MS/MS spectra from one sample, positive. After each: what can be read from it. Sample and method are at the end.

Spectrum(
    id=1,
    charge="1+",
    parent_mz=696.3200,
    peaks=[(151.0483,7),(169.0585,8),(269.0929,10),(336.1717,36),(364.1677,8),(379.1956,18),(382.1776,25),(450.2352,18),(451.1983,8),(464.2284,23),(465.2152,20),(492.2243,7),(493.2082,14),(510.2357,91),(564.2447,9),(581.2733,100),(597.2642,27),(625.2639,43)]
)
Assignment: No confident match or formula. It comes off at 130 s.

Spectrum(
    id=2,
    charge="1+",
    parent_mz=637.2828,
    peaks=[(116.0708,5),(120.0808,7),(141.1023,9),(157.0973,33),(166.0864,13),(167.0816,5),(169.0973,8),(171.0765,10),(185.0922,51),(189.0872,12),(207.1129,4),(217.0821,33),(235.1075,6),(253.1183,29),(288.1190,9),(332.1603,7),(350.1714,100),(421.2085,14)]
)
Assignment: Ion C28H41N6O11+, likely [M+H]+ of C28H40N6O11; structure open. Likely class: Polypeptides. It comes off at 130 s.
Possible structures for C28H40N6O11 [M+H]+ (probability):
- CC(NC(=O)C(CC(=O)O)NC(=O)C(N)C(C)O)C(=O)N1CCCC1C(=O)NC(CO)C(=O)NC(Cc1ccccc1)C(=O)O (in silico) 10%
- other 90%
Peak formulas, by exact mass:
- 116.0708 C5H10NO2+
- 120.0808 C8H10N+
- 141.1023 C7H13N2O+
- 157.0973 C7H13N2O2+
- 166.0864 C9H12NO2+
- 167.0816 C8H11N2O2+
- 169.0973 C8H13N2O2+
- 171.0765 C7H11N2O3+
- 185.0922 C8H13N2O3+
- 189.0872 C7H13N2O4+
- 217.0821 C8H13N2O5+
- 235.1075 C12H15N2O3+
- 253.1183 C12H17N2O4+
- 288.1190 C11H18N3O6+
- 332.1603 C17H22N3O4+
- 350.1714 C17H24N3O5+

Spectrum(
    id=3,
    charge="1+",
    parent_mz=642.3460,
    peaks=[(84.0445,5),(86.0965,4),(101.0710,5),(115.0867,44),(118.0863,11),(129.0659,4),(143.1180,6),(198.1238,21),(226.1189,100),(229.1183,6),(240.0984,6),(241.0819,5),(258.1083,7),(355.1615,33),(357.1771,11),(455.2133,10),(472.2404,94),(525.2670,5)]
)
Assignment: Ion C28H48N7O10+, likely [M+H]+ of C28H47N7O10; structure open. It comes off at 130 s.
Possible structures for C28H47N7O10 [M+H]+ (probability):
- CCC(C)C(NC(=O)CN)C(=O)N1CCCC1C(=O)NC(CCC(N)=O)C(=O)NC(CCC(=O)O)C(=O)NC(C(=O)O)C(C)C (in silico) 10%
- other 90%
Peak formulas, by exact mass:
- 84.0445 C4H6NO+
- 86.0965 C5H12N+
- 101.0710 C4H9N2O+
- 115.0867 C5H11N2O+
- 118.0863 C5H12NO2+
- 129.0659 C5H9N2O2+
- 143.1180 C7H15N2O+
- 198.1238 C9H16N3O2+
- 226.1189 C10H16N3O3+
- 229.1183 C10H17N2O4+
- 241.0819 C10H13N2O5+
- 258.1083 C10H16N3O5+
- 455.2133 C20H31N4O8+ (loss of C8H17N3O2)
- 472.2404 C20H34N5O8+ (loss of C8H14N2O2)
- 525.2670 C23H37N6O8+ (loss of C5H11NO2)

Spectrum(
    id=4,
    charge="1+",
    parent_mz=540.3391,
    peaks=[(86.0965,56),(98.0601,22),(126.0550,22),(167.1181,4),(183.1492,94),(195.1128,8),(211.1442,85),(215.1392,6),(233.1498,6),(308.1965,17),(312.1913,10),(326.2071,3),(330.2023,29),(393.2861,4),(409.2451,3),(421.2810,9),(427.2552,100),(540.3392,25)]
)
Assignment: Ion C26H46N5O7+, likely [M+H]+ of C26H45N5O7; structure open. It comes off at 131 s.
Possible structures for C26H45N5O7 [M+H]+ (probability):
- CCC(C)C(N)C(=O)N1CCCC1C(=O)N1CCCC1C(=O)NC(CC(C)C)C(=O)NC(C(=O)O)C(C)O 46%
- CCC(C)C(N)C(=O)N1CCCC1C(=O)N1CCCC1C(=O)NC(C(=O)NC(C(=O)O)C(C)O)C(C)CC (in silico) 4%
- CC(C)CC(N)C(=O)N1CCCC1C(=O)N1CCCC1C(=O)NC(CC(C)C)C(=O)NC(C(=O)O)C(C)O (in silico) 3%
- other 47%
Peak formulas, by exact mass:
- 86.0965 C5H12N+
- 98.0601 C5H8NO+
- 126.0550 C6H8NO2+
- 167.1181 C9H15N2O+
- 183.1492 C10H19N2O+
- 195.1128 C10H15N2O2+
- 211.1442 C11H19N2O2+
- 215.1392 C10H19N2O3+
- 233.1498 C10H21N2O4+
- 308.1965 C16H26N3O3+
- 312.1913 C15H26N3O4+
- 330.2023 C15H28N3O5+
- 421.2810 C22H37N4O4+ (loss of C4H9NO3)
- 427.2552 C20H35N4O6+ (loss of C6H11NO)
- 540.3392 C26H46N5O7+ (precursor)

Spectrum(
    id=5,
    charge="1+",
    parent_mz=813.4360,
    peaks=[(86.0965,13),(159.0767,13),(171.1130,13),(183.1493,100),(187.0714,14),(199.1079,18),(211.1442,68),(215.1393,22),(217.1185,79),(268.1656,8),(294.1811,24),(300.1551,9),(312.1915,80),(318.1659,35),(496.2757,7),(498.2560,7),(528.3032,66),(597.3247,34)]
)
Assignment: Ion C36H61N8O13+, likely [M+H]+ of C36H60N8O13; structure open. It comes off at 128 s.
Peak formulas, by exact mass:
- 86.0965 C5H12N+
- 159.0767 C6H11N2O3+
- 171.1130 C8H15N2O2+
- 183.1493 C10H19N2O+
- 187.0714 C7H11N2O4+
- 199.1079 C9H15N2O3+
- 211.1442 C11H19N2O2+
- 215.1393 C10H19N2O3+
- 217.1185 C9H17N2O4+
- 268.1656 C13H22N3O3+
- 294.1811 C15H24N3O3+
- 300.1551 C13H22N3O5+
- 312.1915 C15H26N3O4+
- 318.1659 C13H24N3O6+

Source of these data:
Organism or sample type: Pseudomonas chlororaphis
MS platform: Q Exactive
This injection: medium: LB agar; time: 24 h; genotype: wild type
Study: Pseud Bac timecourse 2
